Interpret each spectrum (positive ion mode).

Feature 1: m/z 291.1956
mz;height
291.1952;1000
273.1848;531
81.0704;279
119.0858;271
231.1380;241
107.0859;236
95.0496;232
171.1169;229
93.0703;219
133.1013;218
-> The ion is C18H27O3+. Estimated probability 1.00. It comes off at 9.7 min.
Fragment ions: 291.1952 C18H27O3+ (precursor); 273.1848 C18H25O2+; 231.1380 C15H19O2+; 171.1169 C13H15+; 133.1013 C10H13+; 119.0858 C9H11+; 107.0859 C8H11+; 95.0496 C6H7O+; 93.0703 C7H9+; 81.0704 C6H9+

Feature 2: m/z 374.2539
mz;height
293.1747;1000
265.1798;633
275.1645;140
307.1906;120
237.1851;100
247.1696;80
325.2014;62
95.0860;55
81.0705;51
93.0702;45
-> Ion C19H36NO6+, likely [M+NH4]+ of C19H32O6; structure open. Estimated probability 0.98. It comes off at 9.7 min.
Fragment ions: 325.2014 C18H29O5+; 307.1906 C18H27O4+; 293.1747 C17H25O4+; 275.1645 C17H23O3+; 265.1798 C16H25O3+; 247.1696 C16H23O2+; 237.1851 C15H25O2+; 95.0860 C7H11+; 93.0702 C7H9+; 81.0705 C6H9+

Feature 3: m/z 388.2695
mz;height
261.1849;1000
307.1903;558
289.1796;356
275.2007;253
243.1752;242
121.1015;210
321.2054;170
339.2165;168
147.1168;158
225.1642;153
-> Ion C20H38NO6+, likely [M+NH4]+ of C20H34O6; structure open. Estimated probability 0.97. It comes off at 9.8 min.
Fragment ions: 275.2007 C18H27O2+; 261.1849 C17H25O2+; 243.1752 C17H23O+; 225.1642 C17H21+; 147.1168 C11H15+; 121.1015 C9H13+

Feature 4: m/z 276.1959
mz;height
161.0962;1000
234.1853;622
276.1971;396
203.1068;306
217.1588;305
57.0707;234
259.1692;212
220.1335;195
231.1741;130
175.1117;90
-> The ion is C17H26NO2+. Estimated probability 0.98. It comes off at 9.7 min.
Fragment ions: 276.1971 C17H26NO2+ (precursor); 259.1692 C17H23O2+; 234.1853 C15H24NO+; 231.1741 C16H23O+; 220.1335 C13H18NO2+; 217.1588 C15H21O+; 203.1068 C13H15O2+; 175.1117 C12H15O+; 161.0962 C11H13O+; 57.0707 C4H9+

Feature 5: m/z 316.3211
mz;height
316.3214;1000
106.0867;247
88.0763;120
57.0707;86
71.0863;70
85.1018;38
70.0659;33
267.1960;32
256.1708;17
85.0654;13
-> The ion is C19H42NO2+. Estimated probability 1.00. It comes off at 9.8 min.
Fragment ions: 316.3214 C19H42NO2+ (precursor); 85.1018 C6H13+; 85.0654 C5H9O+; 71.0863 C5H11+; 57.0707 C4H9+

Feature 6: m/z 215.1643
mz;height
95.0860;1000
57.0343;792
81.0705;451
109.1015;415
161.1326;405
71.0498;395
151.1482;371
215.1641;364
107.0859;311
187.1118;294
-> The ion is C12H23O3+. Estimated probability 1.00. It comes off at 9.8 min.
Fragment ions: 215.1641 C12H23O3+ (precursor); 161.1326 C12H17+; 151.1482 C11H19+; 109.1015 C8H13+; 107.0859 C8H11+; 95.0860 C7H11+; 81.0705 C6H9+; 71.0498 C4H7O+; 57.0343 C3H5O+

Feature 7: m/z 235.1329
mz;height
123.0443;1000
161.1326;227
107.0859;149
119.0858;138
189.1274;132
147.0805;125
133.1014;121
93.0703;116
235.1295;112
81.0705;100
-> The ion is C14H19O3+. Estimated probability 1.00. It comes off at 9.7 min.
Fragment ions: 189.1274 C13H17O+; 161.1326 C12H17+; 147.0805 C10H11O+; 133.1014 C10H13+; 123.0443 C7H7O2+; 119.0858 C9H11+; 107.0859 C8H11+; 93.0703 C7H9+; 81.0705 C6H9+

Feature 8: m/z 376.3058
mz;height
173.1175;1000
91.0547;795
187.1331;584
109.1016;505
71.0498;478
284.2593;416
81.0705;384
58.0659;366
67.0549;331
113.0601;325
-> The ion is C20H42NO5+. Likely class: Fatty Acyls. Estimated probability 0.90. It comes off at 9.7 min.
Fragment ions: 284.2593 C17H34NO2+; 187.1331 C10H19O3+; 173.1175 C9H17O3+; 113.0601 C6H9O2+; 109.1016 C8H13+; 91.0547 C7H7+; 81.0705 C6H9+; 71.0498 C4H7O+; 67.0549 C5H7+

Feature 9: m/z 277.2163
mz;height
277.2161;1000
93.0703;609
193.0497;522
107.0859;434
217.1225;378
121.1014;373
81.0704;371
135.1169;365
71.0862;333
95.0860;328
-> The ion is C18H29O2+. May be an in-source fragment. Estimated probability 1.00. It comes off at 9.7 min.
Fragment ions: 277.2161 C18H29O2+ (precursor); 135.1169 C10H15+; 121.1014 C9H13+; 107.0859 C8H11+; 95.0860 C7H11+; 93.0703 C7H9+; 81.0704 C6H9+; 71.0862 C5H11+

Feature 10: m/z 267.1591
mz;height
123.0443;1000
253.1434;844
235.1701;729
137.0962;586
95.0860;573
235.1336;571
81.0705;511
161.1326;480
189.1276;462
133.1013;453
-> Ion C15H23O4+, likely [M+H]+ of C15H22O4; structure open. Estimated probability 0.82. It comes off at 9.7 min.
Fragment ions: 253.1434 C14H21O4+; 235.1336 C14H19O3+; 189.1276 C13H17O+; 161.1326 C12H17+; 137.0962 C9H13O+; 133.1013 C10H13+; 123.0443 C7H7O2+; 95.0860 C7H11+; 81.0705 C6H9+

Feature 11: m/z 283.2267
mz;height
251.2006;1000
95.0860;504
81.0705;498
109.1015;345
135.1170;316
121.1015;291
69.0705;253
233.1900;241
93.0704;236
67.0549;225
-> The ion is C17H31O3+. Estimated probability 0.99. It comes off at 9.7 min.
Fragment ions: 251.2006 C16H27O2+; 233.1900 C16H25O+; 135.1170 C10H15+; 121.1015 C9H13+; 109.1015 C8H13+; 95.0860 C7H11+; 93.0704 C7H9+; 81.0705 C6H9+; 69.0705 C5H9+; 67.0549 C5H7+

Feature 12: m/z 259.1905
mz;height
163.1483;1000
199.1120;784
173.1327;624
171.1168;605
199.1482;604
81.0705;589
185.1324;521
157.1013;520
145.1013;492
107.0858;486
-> Ion C14H27O4+, likely [M+H]+ of C14H26O4; structure open. Estimated probability 0.95. It comes off at 9.8 min.
Fragment ions: 173.1327 C13H17+; 171.1168 C13H15+; 163.1483 C12H19+; 157.1013 C12H13+; 145.1013 C11H13+; 107.0858 C8H11+; 81.0705 C6H9+
Ranked candidates for C14H26O4 [M+H]+: 0.21 12-acetyloxydodecanoic acid, CC(=O)OCCCCCCCCCCCC(=O)O; 0.79 other

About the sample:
Source given for the study: dissolved organic matter
Instrument: Q Exactive Plus
Preparation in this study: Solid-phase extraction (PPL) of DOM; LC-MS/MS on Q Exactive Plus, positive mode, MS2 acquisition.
Material: dissolved organic matter, PPL extract
Study: NIOZ data for DOM interlaboratory study
Repository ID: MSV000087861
